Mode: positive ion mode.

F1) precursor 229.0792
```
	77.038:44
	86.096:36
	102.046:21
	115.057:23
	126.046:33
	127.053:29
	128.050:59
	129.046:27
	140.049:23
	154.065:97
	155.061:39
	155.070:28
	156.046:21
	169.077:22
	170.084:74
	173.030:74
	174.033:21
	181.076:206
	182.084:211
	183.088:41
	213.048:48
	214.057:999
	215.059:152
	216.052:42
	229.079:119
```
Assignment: Ion C13H13N2S+, likely [M+H]+ of C13H12N2S; structure open. Observed at 9.7 min.
Structure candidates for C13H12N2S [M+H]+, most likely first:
1-methyl-4-methylthio-beta-carboline, CSc1cnc(C)c2[nH]c3ccccc3c12 0.41
CSc1ccc2c(c1)[nH]c1c(C)nccc12 (in silico) 0.03
CSc1cc2c([nH]c3ccccc32)c(C)n1 (in silico) 0.03
none of these 0.53

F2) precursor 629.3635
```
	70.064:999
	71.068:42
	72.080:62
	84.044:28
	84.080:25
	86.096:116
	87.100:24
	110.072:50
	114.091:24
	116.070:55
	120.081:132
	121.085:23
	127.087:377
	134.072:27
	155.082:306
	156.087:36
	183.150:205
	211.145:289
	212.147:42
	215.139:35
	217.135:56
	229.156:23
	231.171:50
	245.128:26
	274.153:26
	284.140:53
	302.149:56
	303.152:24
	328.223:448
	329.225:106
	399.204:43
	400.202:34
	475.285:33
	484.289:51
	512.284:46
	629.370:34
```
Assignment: Ion C32H49N6O7+, likely [M+H]+ of C32H48N6O7; structure open. Observed at 9.7 min.
Structure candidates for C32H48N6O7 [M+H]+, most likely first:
CCC(C)C(NC(=O)C1CCCN1C(=O)C(Cc1ccccc1)NC(=O)C1CCCN1C(=O)CN)C(=O)NC(C(=O)O)C(C)C 0.44
CC(C)CC(NC(=O)C1CCCN1C(=O)C(Cc1ccccc1)NC(=O)C1CCCN1C(=O)CN)C(=O)NC(C(=O)O)C(C)C (in silico) 0.07
none of these 0.49

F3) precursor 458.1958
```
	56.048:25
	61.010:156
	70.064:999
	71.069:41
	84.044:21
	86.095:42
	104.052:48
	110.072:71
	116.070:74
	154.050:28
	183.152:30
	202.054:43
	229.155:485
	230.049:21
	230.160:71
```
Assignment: Composition C20H32N3O7S+; not identified further. Observed at 9.7 min.

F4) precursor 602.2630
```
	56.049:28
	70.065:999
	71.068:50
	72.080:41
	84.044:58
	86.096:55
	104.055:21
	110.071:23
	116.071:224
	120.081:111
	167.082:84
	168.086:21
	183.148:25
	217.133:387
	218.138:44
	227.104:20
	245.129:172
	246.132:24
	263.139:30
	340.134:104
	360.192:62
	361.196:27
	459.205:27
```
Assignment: Ion C29H40N5O7S+, likely [M+H]+ of C29H39N5O7S; structure open. Observed at 10.0 min.
Structure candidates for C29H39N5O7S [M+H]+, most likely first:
CSCCC(NC(=O)C1CCC(=O)N1)C(=O)N1CCCC1C(=O)NC(Cc1ccccc1)C(=O)N1CCCC1C(=O)O (in silico) 0.21
none of these 0.79

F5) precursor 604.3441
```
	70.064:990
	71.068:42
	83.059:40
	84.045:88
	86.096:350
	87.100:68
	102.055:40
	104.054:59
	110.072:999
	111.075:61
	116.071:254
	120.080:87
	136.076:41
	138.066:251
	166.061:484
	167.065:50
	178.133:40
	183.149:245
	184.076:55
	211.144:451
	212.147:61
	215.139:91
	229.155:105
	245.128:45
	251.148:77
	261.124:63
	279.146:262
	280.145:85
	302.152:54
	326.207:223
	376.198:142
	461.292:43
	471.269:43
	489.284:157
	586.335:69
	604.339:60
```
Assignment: Ion C29H46N7O7+, likely [M+H]+ of C29H45N7O7; structure open. Observed at 9.3 min.

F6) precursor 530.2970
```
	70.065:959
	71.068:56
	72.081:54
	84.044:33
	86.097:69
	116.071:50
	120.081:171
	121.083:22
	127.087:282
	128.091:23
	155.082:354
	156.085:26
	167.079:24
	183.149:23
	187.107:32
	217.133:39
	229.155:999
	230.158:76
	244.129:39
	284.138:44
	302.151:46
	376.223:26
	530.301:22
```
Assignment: Ion C27H40N5O6+, likely [M+H]+ of C27H39N5O6; structure open. Class: Polypeptides. Observed at 9.5 min.
Structure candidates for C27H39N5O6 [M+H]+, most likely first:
CCC(C)C(NC(=O)C1CCCN1C(=O)C(Cc1ccccc1)NC(=O)C1CCCN1C(=O)CN)C(=O)O 0.49
CC(C)CC(NC(=O)C1CCCN1C(=O)C(Cc1ccccc1)NC(=O)C1CCCN1C(=O)CN)C(=O)O 0.21
none of these 0.30

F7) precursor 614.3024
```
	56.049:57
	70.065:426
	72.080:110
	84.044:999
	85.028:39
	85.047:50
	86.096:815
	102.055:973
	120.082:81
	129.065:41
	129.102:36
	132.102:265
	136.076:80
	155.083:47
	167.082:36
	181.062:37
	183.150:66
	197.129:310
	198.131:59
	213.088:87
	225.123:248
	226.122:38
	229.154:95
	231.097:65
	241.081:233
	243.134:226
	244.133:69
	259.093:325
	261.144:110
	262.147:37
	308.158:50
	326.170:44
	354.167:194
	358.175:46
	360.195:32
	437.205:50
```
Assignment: Ion C27H44N5O11+, likely [M+H]+ of C27H43N5O11; structure open. Observed at 9.3 min.
Structure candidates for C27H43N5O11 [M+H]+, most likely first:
CC(C)CC(NC(=O)C(CCC(=O)O)NC(=O)C(CCC(=O)O)NC(=O)C(CC(C)C)NC(=O)C1CCC(=O)N1)C(=O)O (in silico) 0.11
CCC(C)C(NC(=O)C(CCC(=O)O)NC(=O)C(CCC(=O)O)NC(=O)C(NC(=O)C1CCC(=O)N1)C(C)CC)C(=O)O (in silico) 0.05
none of these 0.84

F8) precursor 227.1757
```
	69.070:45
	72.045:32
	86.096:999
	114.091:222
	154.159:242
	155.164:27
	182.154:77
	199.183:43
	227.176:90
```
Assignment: Composition C12H23N2O2+; not identified further. Class: Carboxylic acids and derivatives. Observed at 9.8 min.

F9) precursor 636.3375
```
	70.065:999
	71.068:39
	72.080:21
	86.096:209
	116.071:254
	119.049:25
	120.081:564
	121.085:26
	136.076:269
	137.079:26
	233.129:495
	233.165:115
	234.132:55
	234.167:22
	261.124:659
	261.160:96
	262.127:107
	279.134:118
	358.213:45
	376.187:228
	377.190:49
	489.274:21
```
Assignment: Ion C34H46N5O7+, likely [M+H]+ of C34H45N5O7; structure open. Observed at 9.1 min.
Structure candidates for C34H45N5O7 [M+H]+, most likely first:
CCC(C)C(NC(=O)C(N)Cc1ccccc1)C(=O)N1CCCC1C(=O)NC(Cc1ccc(O)cc1)C(=O)N1CCCC1C(=O)O (in silico) 0.07
CC(C)CC(NC(=O)C(N)Cc1ccccc1)C(=O)N1CCCC1C(=O)NC(Cc1ccc(O)cc1)C(=O)N1CCCC1C(=O)O (in silico) 0.03
none of these 0.90

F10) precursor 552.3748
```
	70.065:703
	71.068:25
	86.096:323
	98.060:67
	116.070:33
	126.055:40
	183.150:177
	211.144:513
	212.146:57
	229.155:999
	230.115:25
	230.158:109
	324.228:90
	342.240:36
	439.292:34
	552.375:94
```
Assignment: Ion C28H50N5O6+, likely [M+H]+ of C28H49N5O6; structure open. Class: Carboxylic acids and derivatives. Observed at 9.9 min.
Structure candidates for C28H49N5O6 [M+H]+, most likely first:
CC(C)CC(N)C(=O)N1CCCC1C(=O)NC(CC(C)C)C(=O)N1CCCC1C(=O)NC(CC(C)C)C(=O)O 0.23
CCC(C)C(N)C(=O)N1CCCC1C(=O)NC(C(=O)N1CCCC1C(=O)NC(C(=O)O)C(C)CC)C(C)CC (in silico) 0.08
none of these 0.69

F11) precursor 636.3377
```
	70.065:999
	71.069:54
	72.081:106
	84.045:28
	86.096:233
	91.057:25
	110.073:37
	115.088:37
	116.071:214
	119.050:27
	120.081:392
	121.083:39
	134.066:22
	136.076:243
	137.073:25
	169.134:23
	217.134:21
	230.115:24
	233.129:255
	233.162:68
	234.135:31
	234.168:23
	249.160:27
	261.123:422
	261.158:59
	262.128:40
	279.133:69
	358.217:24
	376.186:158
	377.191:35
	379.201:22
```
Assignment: Ion C34H46N5O7+, likely [M+H]+ of C34H45N5O7; structure open. Observed at 10.1 min.
Structure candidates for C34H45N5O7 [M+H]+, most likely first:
CCC(C)C(NC(=O)C(N)Cc1ccccc1)C(=O)N1CCCC1C(=O)NC(Cc1ccc(O)cc1)C(=O)N1CCCC1C(=O)O (in silico) 0.07
CC(C)CC(NC(=O)C(N)Cc1ccccc1)C(=O)N1CCCC1C(=O)NC(Cc1ccc(O)cc1)C(=O)N1CCCC1C(=O)O (in silico) 0.03
none of these 0.90

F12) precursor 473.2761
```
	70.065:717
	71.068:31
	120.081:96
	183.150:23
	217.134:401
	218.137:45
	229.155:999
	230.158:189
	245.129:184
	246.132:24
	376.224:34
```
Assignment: Ion C25H37N4O5+, likely [M+H]+ of C25H36N4O5; structure open. Observed at 9.1 min.
Structure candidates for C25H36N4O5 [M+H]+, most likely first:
CCC(C)C(NC(=O)C1CCCN1C(=O)C(Cc1ccccc1)NC(=O)C1CCCN1)C(=O)O (in silico) 0.16
CC(C)CC(NC(=O)C1CCCN1C(=O)C(Cc1ccccc1)NC(=O)C1CCCN1)C(=O)O (in silico) 0.05
none of these 0.79

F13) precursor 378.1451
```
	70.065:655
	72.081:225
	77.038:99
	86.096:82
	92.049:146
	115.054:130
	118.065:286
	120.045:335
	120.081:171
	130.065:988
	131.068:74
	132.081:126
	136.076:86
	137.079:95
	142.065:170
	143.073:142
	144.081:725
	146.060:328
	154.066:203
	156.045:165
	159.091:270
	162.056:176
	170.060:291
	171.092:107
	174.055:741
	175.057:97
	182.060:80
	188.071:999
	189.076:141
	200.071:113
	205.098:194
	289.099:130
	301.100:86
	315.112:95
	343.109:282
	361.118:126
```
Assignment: Ion C21H20N3O4+, likely [M+H]+ of C21H19N3O4; structure open. Observed at 9.1 min.

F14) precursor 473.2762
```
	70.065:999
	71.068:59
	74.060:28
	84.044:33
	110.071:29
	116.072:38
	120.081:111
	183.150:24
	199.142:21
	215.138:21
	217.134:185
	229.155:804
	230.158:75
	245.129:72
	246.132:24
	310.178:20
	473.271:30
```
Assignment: Composition C25H37N4O5+; not identified further. Observed at 9.5 min.

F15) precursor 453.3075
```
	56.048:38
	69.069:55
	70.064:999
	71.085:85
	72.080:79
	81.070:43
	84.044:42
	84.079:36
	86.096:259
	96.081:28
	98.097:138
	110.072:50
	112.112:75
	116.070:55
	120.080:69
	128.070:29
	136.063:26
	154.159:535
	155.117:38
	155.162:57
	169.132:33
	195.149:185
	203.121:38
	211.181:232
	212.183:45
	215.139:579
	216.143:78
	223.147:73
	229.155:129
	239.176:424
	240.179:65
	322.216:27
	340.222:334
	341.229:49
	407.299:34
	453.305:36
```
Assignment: Ion C23H41N4O5+, likely [M+H]+ of C23H40N4O5; structure open. Observed at 9.2 min.

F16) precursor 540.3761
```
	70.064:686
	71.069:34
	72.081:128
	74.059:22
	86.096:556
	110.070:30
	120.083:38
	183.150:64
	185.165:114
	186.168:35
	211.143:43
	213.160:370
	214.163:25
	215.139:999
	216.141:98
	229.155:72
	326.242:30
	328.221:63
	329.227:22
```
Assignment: Ion C27H50N5O6+, likely [M+H]+ of C27H49N5O6; structure open. Observed at 9.6 min.

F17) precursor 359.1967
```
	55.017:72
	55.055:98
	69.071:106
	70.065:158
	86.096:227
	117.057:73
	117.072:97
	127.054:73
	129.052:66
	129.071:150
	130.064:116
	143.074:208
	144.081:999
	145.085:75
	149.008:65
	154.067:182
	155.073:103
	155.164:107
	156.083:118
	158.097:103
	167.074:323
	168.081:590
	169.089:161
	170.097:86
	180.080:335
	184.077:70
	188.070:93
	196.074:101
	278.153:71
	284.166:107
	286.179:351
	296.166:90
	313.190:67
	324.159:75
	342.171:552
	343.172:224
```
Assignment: Ion C20H27N2O4+, likely [M+H]+ of C20H26N2O4; structure open. Observed at 9.8 min.
Structure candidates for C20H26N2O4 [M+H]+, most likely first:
O=C(O)CCCCCCCC1NC(C(=O)O)Cc2c1[nH]c1ccccc21 (in silico) 0.10
none of these 0.90

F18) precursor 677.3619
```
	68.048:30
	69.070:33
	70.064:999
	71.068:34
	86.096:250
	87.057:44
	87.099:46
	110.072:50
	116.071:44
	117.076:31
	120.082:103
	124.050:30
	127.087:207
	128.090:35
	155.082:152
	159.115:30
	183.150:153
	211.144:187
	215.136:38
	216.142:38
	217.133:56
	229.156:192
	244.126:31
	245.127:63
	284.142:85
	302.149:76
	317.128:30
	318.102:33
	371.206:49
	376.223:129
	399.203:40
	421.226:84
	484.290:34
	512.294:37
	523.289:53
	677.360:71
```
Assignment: Ion C36H49N6O7+, likely [M+H]+ of C36H48N6O7; structure open. Observed at 10.4 min.

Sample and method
Species: Pseudomonas aeruginosa
MS platform: timsTOF Pro
Time: grown to OD600 about 2
Method: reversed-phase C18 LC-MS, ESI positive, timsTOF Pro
Material: bacterial cell pellet
Medium: LB medium
Strain: isolate F2165
Extract: methanol
Data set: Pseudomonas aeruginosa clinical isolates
